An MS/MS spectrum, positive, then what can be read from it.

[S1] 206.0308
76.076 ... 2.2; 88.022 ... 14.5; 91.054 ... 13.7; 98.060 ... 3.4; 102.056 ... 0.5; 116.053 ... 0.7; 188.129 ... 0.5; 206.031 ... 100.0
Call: The ion is C7H12NO2S2+. This ion alone may not settle the call. Estimated probability 0.93. Observed at 0.6 min.
Fragment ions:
m/z 76.076 C3H10NO+ (C4H2OS2 lost)
m/z 88.022 C3H6NS+ (C4H6O2S lost)
m/z 91.054 C7H7+ (H5NO2S2 lost)
m/z 98.060 C5H8NO+ (C2H4OS2 lost)
m/z 116.053 C5H10NS+ (C2H2O2S lost)
m/z 206.031 precursor

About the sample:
Organism: Cucumis melo
Acquired on: Q Exactive
Preparation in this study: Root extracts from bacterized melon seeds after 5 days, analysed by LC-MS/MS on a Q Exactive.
Time: 5 days
Setting: root position: extremo
Material: seed root
Treatment: uninoculated control
Project: Bacterized roots 3
Tags: bacterial interactions
